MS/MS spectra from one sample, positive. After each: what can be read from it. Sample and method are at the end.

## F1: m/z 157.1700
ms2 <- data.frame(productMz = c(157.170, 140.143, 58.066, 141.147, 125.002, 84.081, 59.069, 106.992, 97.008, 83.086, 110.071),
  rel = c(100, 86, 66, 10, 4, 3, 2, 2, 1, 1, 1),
  annotation = c("precursor", "C9H18N+", "C3H8N+", NA, NA, NA, NA, NA, NA, NA, NA))
Call: Composition C9H21N2+; not identified further. Retention 0.3 min.

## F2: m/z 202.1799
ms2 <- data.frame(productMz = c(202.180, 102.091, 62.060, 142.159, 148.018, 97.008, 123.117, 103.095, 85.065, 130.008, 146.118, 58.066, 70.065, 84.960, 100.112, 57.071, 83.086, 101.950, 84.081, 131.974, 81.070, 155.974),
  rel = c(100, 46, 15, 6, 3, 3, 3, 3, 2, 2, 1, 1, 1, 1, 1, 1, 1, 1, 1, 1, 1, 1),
  annotation = c("precursor", "C5H12NO+", "C2H8NO+", NA, NA, NA, "C9H15+", NA, "C5H9O+", NA, "C7H16NO2+", NA, NA, NA, NA, NA, "C6H11+", NA, "C5H10N+", NA, "C6H9+", NA))
Call: C11H23NO2, [M+H]+: 4-Hydroxy-1-(2-hydroxyethyl)-2,2,6,6-tetramethylpiperidine or an isomer (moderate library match). CC1(C)CC(O)CC(C)(C)N1CCO. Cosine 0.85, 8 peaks. Retention 0.3 min.

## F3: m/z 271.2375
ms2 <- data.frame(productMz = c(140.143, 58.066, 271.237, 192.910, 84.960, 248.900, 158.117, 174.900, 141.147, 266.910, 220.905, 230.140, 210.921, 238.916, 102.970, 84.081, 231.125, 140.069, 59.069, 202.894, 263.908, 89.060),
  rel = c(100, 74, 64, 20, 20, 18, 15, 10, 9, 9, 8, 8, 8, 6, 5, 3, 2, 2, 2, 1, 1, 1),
  annotation = c("C9H18N+", "C3H8N+", "precursor", NA, NA, NA, "C8H16NO2+", NA, NA, NA, NA, NA, NA, NA, NA, NA, NA, NA, NA, NA, NA, NA))
Call: Ion C15H31N2O2+, likely [M+H]+ of C15H30N2O2; structure open. Retention 0.3 min.
Candidates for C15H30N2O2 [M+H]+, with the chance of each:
6-[(2,2,6,6-tetramethylpiperidin-4-yl)amino]hexanoic acid, CC1(C)CC(NCCCCCC(=O)O)CC(C)(C)N1: 0.10
not listed: 0.90

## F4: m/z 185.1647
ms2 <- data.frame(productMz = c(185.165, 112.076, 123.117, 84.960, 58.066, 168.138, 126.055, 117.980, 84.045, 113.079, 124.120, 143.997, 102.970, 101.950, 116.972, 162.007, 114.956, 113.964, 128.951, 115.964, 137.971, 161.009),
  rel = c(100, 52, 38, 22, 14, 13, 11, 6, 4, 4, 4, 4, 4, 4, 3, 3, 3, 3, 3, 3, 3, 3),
  annotation = c("precursor", "C6H10NO+", "C9H15+", NA, "C3H8N+", "C10H18NO+", NA, NA, "C4H6NO+", NA, NA, NA, NA, NA, NA, NA, NA, NA, NA, NA, NA, NA))
Call: Composition C10H21N2O+; not identified further. Retention 0.3 min.

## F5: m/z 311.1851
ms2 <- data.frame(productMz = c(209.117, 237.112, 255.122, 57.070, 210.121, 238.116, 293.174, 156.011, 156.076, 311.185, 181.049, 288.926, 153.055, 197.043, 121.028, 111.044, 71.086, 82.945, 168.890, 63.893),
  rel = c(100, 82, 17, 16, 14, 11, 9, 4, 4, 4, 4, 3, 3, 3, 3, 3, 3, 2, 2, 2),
  annotation = c("C12H17O3+", "C13H17O4+", "C13H19O5+", "C4H9+", NA, NA, "C17H25O4+", NA, NA, "precursor", NA, NA, NA, NA, NA, NA, NA, NA, NA, NA))
Call: Ion C17H27O5+, likely [M+H]+ of C17H26O5; structure open. Retention 4.5 min.

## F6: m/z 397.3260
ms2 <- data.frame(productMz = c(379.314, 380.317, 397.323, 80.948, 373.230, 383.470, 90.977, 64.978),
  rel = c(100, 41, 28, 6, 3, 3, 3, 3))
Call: No annotation. Retention 4.9 min.

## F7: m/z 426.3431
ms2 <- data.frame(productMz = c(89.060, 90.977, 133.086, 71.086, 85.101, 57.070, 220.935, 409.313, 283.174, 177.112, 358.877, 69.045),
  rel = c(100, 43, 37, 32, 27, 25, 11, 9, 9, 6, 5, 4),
  annotation = c("C4H9O2+", NA, "C6H13O3+", "C5H11+", "C6H13+", "C4H9+", NA, NA, "C12H27O7+", "C8H17O4+", NA, NA))
Call: Ion C21H48NO7+, likely [M+NH4]+ of C21H44O7; structure open. Likely class: Organooxygen compounds. Retention 5.1 min.
Candidates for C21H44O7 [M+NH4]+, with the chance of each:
CCCCCCCCCOCCOCCOCCOCCOCCOCCO: 0.50
not listed: 0.50

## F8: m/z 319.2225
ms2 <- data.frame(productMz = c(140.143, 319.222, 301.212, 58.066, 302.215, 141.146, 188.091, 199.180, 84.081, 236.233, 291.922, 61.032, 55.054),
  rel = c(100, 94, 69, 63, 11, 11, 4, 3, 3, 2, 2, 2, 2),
  annotation = c("C9H18N+", "precursor", "C15H29N2O4+", "C3H8N+", NA, NA, NA, NA, NA, NA, NA, NA, NA))
Call: Ion C15H31N2O5+, likely [M+H]+ of C15H30N2O5; structure open. Retention 0.3 min.
Candidates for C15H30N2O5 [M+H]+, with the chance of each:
CC1(C)CC(NC(C=O)C(O)C(O)C(O)CO)CC(C)(C)N1 (in silico): 0.20
not listed: 0.80

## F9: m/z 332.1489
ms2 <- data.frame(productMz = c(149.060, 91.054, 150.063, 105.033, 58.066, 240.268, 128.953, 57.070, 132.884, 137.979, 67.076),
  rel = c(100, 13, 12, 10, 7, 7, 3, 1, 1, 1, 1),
  annotation = c("C9H9O2+", "C7H7+", NA, "C7H5O+ benzoyl", NA, NA, NA, NA, NA, NA, NA))
Call: Best structure, with high confidence: Diethylene glycol dibenzoate, O=C(OCCOCCOC(=O)c1ccccc1)c1ccccc1 (C18H18O5, [M+NH4]+). Likely class: Benzene and substituted derivatives. Retention 5.0 min.
Candidates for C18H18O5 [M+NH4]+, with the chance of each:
Diethylene glycol dibenzoate, O=C(OCCOCCOC(=O)c1ccccc1)c1ccccc1: 0.96
not listed: 0.04

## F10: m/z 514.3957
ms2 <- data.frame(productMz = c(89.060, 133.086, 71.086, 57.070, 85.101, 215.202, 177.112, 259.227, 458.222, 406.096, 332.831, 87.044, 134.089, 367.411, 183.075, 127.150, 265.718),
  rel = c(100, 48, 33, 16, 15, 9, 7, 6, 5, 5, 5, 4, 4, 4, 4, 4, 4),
  annotation = c("C4H9O2+", "C6H13O3+", "C5H11+", "C4H9+", "C6H13+", "C13H27O2+", "C8H17O4+", "C15H31O3+", NA, NA, NA, NA, NA, NA, NA, NA, NA))
Call: Ion C25H56NO9+, likely [M+NH4]+ of C25H52O9; structure open. Likely class: Organooxygen compounds. Retention 5.0 min.
Candidates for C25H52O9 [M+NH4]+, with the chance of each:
CCCCCCCCCOCCOCCOCCOCCOCCOCCOCCOCCO: 0.46
CC(C)CCCCCCOCCOCCOCCOCCOCCOCCOCCOCCO (in silico): 0.03
not listed: 0.51

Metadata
MS platform: Q Exactive
Study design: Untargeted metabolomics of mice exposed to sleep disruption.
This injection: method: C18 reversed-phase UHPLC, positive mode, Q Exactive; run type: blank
Dataset: ONR MouseStudy
MassIVE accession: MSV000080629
